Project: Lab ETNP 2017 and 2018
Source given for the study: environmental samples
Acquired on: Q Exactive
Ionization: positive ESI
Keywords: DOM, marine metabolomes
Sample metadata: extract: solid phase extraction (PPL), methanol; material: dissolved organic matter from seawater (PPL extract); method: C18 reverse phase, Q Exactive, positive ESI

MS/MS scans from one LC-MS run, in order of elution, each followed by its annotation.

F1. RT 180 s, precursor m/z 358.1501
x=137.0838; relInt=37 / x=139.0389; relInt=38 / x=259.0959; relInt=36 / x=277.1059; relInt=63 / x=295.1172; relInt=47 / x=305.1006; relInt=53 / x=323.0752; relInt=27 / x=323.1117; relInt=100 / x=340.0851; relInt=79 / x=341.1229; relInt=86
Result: The ion is C16H24NO8+.
Peak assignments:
m/z 341.1229 C16H21O8+
m/z 323.1117 C16H19O7+
m/z 295.1172 C15H19O6+
m/z 277.1059 C15H17O5+
m/z 259.0959 C15H15O4+
m/z 139.0389 C7H7O3+

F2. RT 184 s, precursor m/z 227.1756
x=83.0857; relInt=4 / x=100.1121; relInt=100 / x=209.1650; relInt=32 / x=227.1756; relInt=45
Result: The ion is C12H23N2O2+.
Peak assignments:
m/z 227.1756 precursor
m/z 209.1650 C12H21N2O+
m/z 100.1121 C6H14N+
m/z 83.0857 C6H11+

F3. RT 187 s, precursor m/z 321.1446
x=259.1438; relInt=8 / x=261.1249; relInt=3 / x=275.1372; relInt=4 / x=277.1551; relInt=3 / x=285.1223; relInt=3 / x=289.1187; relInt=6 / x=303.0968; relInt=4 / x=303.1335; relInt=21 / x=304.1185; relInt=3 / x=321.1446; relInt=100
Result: The ion is C16H21N2O5+.
Peak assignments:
m/z 321.1446 precursor
m/z 304.1185 C16H18NO5+
m/z 303.1335 C16H19N2O4+
m/z 289.1187 C15H17N2O4+
m/z 285.1223 C16H17N2O3+
m/z 277.1551 C15H21N2O3+
m/z 259.1438 C15H19N2O2+

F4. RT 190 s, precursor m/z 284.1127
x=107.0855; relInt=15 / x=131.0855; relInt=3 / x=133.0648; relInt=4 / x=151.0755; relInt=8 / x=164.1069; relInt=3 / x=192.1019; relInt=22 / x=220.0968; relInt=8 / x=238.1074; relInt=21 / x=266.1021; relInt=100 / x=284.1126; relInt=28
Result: C13H18NO6+; most likely C13H17NO6 as [M+H]+. No structure assigned.
Peak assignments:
m/z 284.1126 precursor
m/z 266.1021 C13H16NO5+
m/z 238.1074 C12H16NO4+
m/z 220.0968 C12H14NO3+
m/z 192.1019 C11H14NO2+
m/z 151.0755 C9H11O2+
m/z 133.0648 C9H9O+
m/z 107.0855 C8H11+

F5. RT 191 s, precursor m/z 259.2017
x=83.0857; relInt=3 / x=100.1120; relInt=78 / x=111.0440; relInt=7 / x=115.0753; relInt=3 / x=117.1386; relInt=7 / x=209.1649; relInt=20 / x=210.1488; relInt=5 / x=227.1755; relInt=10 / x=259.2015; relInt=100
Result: C13H27N2O3+; most likely C13H26N2O3 as [M+H]+. No structure assigned. Likely class: Fatty Acyls.
Peak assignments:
m/z 259.2015 precursor
m/z 227.1755 C12H23N2O2+
m/z 210.1488 C12H20NO2+
m/z 209.1649 C12H21N2O+
m/z 117.1386 C6H17N2+
m/z 111.0440 C6H7O2+
m/z 100.1120 C6H14N+
Structure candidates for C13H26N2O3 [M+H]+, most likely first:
0.45 methyl 6-(6-aminohexylamino)-6-oxohexanoate, COC(=O)CCCCC(=O)NCCCCCCN
0.18 7-(6-aminohexylamino)-7-oxoheptanoic acid, NCCCCCCNC(=O)CCCCCC(=O)O
0.37 none of these

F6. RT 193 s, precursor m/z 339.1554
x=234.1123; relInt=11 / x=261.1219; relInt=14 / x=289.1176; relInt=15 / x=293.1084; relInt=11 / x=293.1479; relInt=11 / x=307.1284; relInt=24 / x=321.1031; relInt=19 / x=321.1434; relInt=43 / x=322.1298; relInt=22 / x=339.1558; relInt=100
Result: The ion is C16H23N2O6+.
Peak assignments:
m/z 339.1558 precursor
m/z 322.1298 C16H20NO6+
m/z 321.1434 C16H21N2O5+
m/z 307.1284 C15H19N2O5+
m/z 289.1176 C15H17N2O4+
m/z 234.1123 C13H16NO3+
Structure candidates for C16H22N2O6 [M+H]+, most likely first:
0.13 Pyriferine b, C=C1CCC(OC)C(=O)C1=C(O)C1(C)NC(=O)CCC(N)C(=O)O1
0.87 none of these

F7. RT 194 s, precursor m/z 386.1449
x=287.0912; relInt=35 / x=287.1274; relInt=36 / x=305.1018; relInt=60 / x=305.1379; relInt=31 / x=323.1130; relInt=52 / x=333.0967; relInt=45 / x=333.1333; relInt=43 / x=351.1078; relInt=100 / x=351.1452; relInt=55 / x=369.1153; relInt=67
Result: C17H24NO9+; most likely C17H20O9 as [M+NH4]+. No structure assigned.
Peak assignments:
m/z 351.1078 C17H19O8+
m/z 333.0967 C17H17O7+
m/z 323.1130 C16H19O7+
m/z 305.1018 C16H17O6+
m/z 287.0912 C16H15O5+

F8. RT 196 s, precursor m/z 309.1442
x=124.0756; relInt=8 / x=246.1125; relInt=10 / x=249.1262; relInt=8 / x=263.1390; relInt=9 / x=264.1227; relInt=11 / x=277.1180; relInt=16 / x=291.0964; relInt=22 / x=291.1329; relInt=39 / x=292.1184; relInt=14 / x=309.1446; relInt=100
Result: The ion is C15H21N2O5+.
Peak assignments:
m/z 309.1446 precursor
m/z 292.1184 C15H18NO5+
m/z 291.1329 C15H19N2O4+
m/z 277.1180 C14H17N2O4+
m/z 264.1227 C14H18NO4+
m/z 263.1390 C14H19N2O3+
m/z 246.1125 C14H16NO3+
m/z 124.0756 C7H10NO+

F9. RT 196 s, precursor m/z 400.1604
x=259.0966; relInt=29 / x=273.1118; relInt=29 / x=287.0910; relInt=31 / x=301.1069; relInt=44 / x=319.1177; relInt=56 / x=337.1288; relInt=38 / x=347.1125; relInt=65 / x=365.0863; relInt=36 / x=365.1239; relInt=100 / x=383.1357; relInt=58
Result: C18H26NO9+; most likely C18H22O9 as [M+NH4]+. No structure assigned.
Peak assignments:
m/z 365.1239 C18H21O8+
m/z 347.1125 C18H19O7+
m/z 337.1288 C17H21O7+
m/z 319.1177 C17H19O6+
m/z 301.1069 C17H17O5+
m/z 287.0910 C16H15O5+
m/z 273.1118 C16H17O4+
m/z 259.0966 C15H15O4+

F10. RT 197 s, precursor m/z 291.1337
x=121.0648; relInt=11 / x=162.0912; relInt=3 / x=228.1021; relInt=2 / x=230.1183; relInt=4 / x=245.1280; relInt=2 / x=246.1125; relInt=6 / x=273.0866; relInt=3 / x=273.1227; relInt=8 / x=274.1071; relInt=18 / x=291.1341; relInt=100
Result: The ion is C15H19N2O4+.
Peak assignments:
m/z 291.1341 precursor
m/z 274.1071 C15H16NO4+
m/z 273.1227 C15H17N2O3+
m/z 246.1125 C14H16NO3+
m/z 245.1280 C14H17N2O2+
m/z 230.1183 C14H16NO2+
m/z 228.1021 C14H14NO2+
m/z 162.0912 C10H12NO+
m/z 121.0648 C8H9O+

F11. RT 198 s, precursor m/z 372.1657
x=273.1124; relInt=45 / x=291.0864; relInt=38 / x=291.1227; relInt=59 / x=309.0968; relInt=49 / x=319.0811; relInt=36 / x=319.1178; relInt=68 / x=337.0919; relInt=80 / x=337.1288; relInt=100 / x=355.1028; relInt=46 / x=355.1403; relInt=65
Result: C17H26NO8+; most likely C17H22O8 as [M+NH4]+. No structure assigned.
Peak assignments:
m/z 355.1403 C17H23O8+
m/z 337.1288 C17H21O7+
m/z 319.1178 C17H19O6+
m/z 309.0968 C15H17O7+
m/z 291.1227 C16H19O5+
m/z 291.0864 C15H15O6+
m/z 273.1124 C16H17O4+

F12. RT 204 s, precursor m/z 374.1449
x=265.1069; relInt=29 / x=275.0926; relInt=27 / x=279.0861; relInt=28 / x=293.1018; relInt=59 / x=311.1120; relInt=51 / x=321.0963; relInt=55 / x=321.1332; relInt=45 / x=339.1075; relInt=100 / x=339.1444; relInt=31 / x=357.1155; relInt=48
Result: C16H24NO9+; most likely C16H20O9 as [M+NH4]+. No structure assigned.
Peak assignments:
m/z 339.1075 C16H19O8+
m/z 321.0963 C16H17O7+
m/z 311.1120 C15H19O7+
m/z 293.1018 C15H17O6+
m/z 279.0861 C14H15O6+
m/z 275.0926 C15H15O5+
m/z 265.1069 C14H17O5+

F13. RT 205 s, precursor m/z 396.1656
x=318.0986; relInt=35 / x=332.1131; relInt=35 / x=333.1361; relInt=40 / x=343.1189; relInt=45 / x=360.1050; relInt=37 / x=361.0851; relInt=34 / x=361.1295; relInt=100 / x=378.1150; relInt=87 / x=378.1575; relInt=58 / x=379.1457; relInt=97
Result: The ion is C19H26NO8+.
Peak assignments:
m/z 361.1295 C19H21O7+
m/z 343.1189 C19H19O6+
m/z 332.1131 C17H18NO6+
m/z 318.0986 C16H16NO6+

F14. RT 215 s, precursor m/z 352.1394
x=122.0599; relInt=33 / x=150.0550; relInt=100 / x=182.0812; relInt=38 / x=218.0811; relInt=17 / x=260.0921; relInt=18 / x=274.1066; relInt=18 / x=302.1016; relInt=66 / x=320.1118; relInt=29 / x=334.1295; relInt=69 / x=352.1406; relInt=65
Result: The ion is C17H22NO7+.
Peak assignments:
m/z 352.1406 precursor
m/z 334.1295 C17H20NO6+
m/z 320.1118 C16H18NO6+
m/z 302.1016 C16H16NO5+
m/z 274.1066 C15H16NO4+
m/z 260.0921 C14H14NO4+
m/z 218.0811 C12H12NO3+
m/z 182.0812 C9H12NO3+
m/z 150.0550 C8H8NO2+
m/z 122.0599 C7H8NO+

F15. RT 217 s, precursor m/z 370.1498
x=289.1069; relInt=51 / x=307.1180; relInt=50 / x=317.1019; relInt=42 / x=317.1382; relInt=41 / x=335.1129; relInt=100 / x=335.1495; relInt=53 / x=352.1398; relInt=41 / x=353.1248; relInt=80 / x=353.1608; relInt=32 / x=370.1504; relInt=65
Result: The ion is C17H24NO8+.
Peak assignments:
m/z 370.1504 precursor
m/z 353.1248 C17H21O8+
m/z 352.1398 C17H22NO7+
m/z 335.1129 C17H19O7+
m/z 317.1019 C17H17O6+
m/z 307.1180 C16H19O6+
m/z 289.1069 C16H17O5+

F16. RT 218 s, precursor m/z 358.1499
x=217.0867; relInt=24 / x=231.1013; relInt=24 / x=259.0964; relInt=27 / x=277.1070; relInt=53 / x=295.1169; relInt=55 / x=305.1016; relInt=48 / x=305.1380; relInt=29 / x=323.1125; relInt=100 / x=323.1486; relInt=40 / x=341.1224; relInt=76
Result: The ion is C16H24NO8+.
Peak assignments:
m/z 341.1224 C16H21O8+
m/z 323.1125 C16H19O7+
m/z 305.1016 C16H17O6+
m/z 295.1169 C15H19O6+
m/z 277.1070 C15H17O5+
m/z 259.0964 C15H15O4+
m/z 231.1013 C14H15O3+
m/z 217.0867 C13H13O3+

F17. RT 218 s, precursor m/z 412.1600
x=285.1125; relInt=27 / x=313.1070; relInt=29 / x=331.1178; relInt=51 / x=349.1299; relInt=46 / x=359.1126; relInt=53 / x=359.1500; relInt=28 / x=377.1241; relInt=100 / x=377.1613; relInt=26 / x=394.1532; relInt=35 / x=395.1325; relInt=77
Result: C19H26NO9+; most likely C19H22O9 as [M+NH4]+. No structure assigned.
Peak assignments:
m/z 395.1325 C19H23O9+
m/z 377.1241 C19H21O8+
m/z 359.1126 C19H19O7+
m/z 349.1299 C18H21O7+
m/z 331.1178 C18H19O6+
m/z 313.1070 C18H17O5+
m/z 285.1125 C17H17O4+

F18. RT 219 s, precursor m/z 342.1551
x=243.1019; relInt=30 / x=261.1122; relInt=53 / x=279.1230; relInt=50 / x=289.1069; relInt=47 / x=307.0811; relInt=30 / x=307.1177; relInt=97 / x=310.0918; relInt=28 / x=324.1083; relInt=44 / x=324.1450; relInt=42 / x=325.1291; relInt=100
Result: The ion is C16H24NO7+.
Peak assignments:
m/z 325.1291 C16H21O7+
m/z 324.1450 C16H22NO6+
m/z 307.1177 C16H19O6+
m/z 289.1069 C16H17O5+
m/z 279.1230 C15H19O5+
m/z 261.1122 C15H17O4+
m/z 243.1019 C15H15O3+

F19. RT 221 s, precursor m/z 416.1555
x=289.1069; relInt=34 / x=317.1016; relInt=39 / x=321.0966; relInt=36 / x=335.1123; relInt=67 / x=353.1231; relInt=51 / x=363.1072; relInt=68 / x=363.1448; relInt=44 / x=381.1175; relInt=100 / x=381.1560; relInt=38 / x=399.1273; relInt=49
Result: C18H26NO10+; most likely C18H22O10 as [M+NH4]+. No structure assigned.
Peak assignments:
m/z 399.1273 C18H23O10+
m/z 381.1175 C18H21O9+
m/z 363.1072 C18H19O8+
m/z 353.1231 C17H21O8+
m/z 335.1123 C17H19O7+
m/z 321.0966 C16H17O7+
m/z 317.1016 C17H17O6+
m/z 289.1069 C16H17O5+

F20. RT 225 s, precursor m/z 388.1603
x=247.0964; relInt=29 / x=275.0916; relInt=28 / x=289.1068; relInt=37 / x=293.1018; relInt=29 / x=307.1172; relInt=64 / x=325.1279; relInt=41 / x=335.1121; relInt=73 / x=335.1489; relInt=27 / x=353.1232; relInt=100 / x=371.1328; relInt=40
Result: C17H26NO9+; most likely C17H22O9 as [M+NH4]+. No structure assigned. Likely class: Prenol lipids.
Peak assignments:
m/z 371.1328 C17H23O9+
m/z 353.1232 C17H21O8+
m/z 335.1121 C17H19O7+
m/z 325.1279 C16H21O7+
m/z 307.1172 C16H19O6+
m/z 293.1018 C15H17O6+
m/z 289.1068 C16H17O5+
m/z 275.0916 C15H15O5+
m/z 247.0964 C14H15O4+

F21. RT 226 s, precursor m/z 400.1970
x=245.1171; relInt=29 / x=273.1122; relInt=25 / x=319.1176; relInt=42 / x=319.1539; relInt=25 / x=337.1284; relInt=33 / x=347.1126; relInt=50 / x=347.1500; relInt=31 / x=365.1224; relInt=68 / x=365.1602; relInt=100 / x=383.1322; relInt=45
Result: C19H30NO8+; most likely C19H26O8 as [M+NH4]+. No structure assigned.
Peak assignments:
m/z 365.1602 C19H25O7+
m/z 347.1500 C19H23O6+
m/z 337.1284 C17H21O7+
m/z 319.1539 C18H23O5+
m/z 319.1176 C17H19O6+
m/z 273.1122 C16H17O4+

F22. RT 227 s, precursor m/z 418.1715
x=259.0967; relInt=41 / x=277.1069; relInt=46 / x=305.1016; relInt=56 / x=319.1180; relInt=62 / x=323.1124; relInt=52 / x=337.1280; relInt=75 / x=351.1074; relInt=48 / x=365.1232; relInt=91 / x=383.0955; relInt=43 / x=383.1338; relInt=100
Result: C18H28NO10+; most likely C18H24O10 as [M+NH4]+. No structure assigned.
Peak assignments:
m/z 383.1338 C18H23O9+
m/z 365.1232 C18H21O8+
m/z 351.1074 C17H19O8+
m/z 337.1280 C17H21O7+
m/z 323.1124 C16H19O7+
m/z 319.1180 C17H19O6+
m/z 305.1016 C16H17O6+
m/z 277.1069 C15H17O5+
m/z 259.0967 C15H15O4+

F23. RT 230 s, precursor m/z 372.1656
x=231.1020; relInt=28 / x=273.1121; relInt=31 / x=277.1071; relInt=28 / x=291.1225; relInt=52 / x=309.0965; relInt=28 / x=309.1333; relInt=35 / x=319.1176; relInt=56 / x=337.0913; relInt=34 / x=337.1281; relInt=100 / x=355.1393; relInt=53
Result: C17H26NO8+; most likely C17H22O8 as [M+NH4]+. No structure assigned.
Peak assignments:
m/z 355.1393 C17H23O8+
m/z 337.1281 C17H21O7+
m/z 319.1176 C17H19O6+
m/z 309.1333 C16H21O6+
m/z 309.0965 C15H17O7+
m/z 291.1225 C16H19O5+
m/z 277.1071 C15H17O5+
m/z 273.1121 C16H17O4+
m/z 231.1020 C14H15O3+

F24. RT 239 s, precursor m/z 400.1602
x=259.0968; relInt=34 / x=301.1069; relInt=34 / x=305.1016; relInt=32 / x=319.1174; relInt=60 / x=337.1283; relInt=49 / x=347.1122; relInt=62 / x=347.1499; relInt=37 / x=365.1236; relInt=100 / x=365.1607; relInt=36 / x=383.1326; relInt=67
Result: The ion is C18H26NO9+.
Peak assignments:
m/z 383.1326 C18H23O9+
m/z 365.1236 C18H21O8+
m/z 347.1122 C18H19O7+
m/z 337.1283 C17H21O7+
m/z 319.1174 C17H19O6+
m/z 305.1016 C16H17O6+
m/z 301.1069 C17H17O5+
m/z 259.0968 C15H15O4+

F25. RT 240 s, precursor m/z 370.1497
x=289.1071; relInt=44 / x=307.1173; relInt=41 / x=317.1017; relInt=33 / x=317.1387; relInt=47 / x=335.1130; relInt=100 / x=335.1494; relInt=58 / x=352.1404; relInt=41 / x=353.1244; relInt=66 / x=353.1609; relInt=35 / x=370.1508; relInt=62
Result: The ion is C17H24NO8+.
Peak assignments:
m/z 370.1508 precursor
m/z 353.1244 C17H21O8+
m/z 352.1404 C17H22NO7+
m/z 335.1130 C17H19O7+
m/z 317.1017 C17H17O6+
m/z 307.1173 C16H19O6+
m/z 289.1071 C16H17O5+

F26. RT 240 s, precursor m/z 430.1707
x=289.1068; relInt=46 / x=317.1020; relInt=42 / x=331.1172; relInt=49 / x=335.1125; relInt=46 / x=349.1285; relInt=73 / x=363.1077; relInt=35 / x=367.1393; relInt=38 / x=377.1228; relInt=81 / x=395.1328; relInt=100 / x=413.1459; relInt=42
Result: C19H28NO10+; most likely C19H24O10 as [M+NH4]+. No structure assigned.
Peak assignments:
m/z 413.1459 C19H25O10+
m/z 395.1328 C19H23O9+
m/z 377.1228 C19H21O8+
m/z 367.1393 C18H23O8+
m/z 363.1077 C18H19O8+
m/z 349.1285 C18H21O7+
m/z 335.1125 C17H19O7+
m/z 331.1172 C18H19O6+
m/z 317.1020 C17H17O6+
m/z 289.1068 C16H17O5+

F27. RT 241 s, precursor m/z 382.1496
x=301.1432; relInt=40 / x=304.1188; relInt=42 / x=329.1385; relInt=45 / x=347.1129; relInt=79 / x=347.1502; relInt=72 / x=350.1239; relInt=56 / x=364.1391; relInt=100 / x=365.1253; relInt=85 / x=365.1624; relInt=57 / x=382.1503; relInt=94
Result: The ion is C18H24NO8+.
Peak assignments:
m/z 382.1503 precursor
m/z 364.1391 C18H22NO7+
m/z 350.1239 C17H20NO7+
m/z 347.1129 C18H19O7+
m/z 304.1188 C16H18NO5+

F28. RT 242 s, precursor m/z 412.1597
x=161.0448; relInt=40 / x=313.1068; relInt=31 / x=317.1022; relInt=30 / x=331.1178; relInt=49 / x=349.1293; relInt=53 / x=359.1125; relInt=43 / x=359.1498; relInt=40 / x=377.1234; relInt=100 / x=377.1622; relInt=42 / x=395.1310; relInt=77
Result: The ion is C19H26NO9+.
Peak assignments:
m/z 377.1234 C19H21O8+
m/z 359.1125 C19H19O7+
m/z 349.1293 C18H21O7+
m/z 331.1178 C18H19O6+
m/z 317.1022 C17H17O6+
m/z 313.1068 C18H17O5+
m/z 161.0448 C6H9O5+

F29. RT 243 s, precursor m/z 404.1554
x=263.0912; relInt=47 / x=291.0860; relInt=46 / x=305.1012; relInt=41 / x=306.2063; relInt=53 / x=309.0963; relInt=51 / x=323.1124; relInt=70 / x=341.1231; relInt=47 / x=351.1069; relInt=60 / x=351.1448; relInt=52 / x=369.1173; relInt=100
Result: C17H26NO10+; most likely C17H22O10 as [M+NH4]+. No structure assigned.
Peak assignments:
m/z 369.1173 C17H21O9+
m/z 351.1069 C17H19O8+
m/z 341.1231 C16H21O8+
m/z 323.1124 C16H19O7+
m/z 309.0963 C15H17O7+
m/z 305.1012 C16H17O6+
m/z 291.0860 C15H15O6+
m/z 263.0912 C14H15O5+

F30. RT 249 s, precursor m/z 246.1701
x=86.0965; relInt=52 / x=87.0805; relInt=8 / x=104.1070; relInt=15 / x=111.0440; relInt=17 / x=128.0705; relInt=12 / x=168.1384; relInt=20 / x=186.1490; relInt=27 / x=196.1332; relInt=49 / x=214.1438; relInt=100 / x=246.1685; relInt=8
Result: The ion is C12H24NO4+.
Peak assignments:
m/z 246.1685 precursor
m/z 214.1438 C11H20NO3+
m/z 196.1332 C11H18NO2+
m/z 186.1490 C10H20NO2+
m/z 168.1384 C10H18NO+
m/z 128.0705 C6H10NO2+
m/z 111.0440 C6H7O2+
m/z 104.1070 C5H14NO+
m/z 87.0805 C5H11O+
m/z 86.0965 C5H12N+
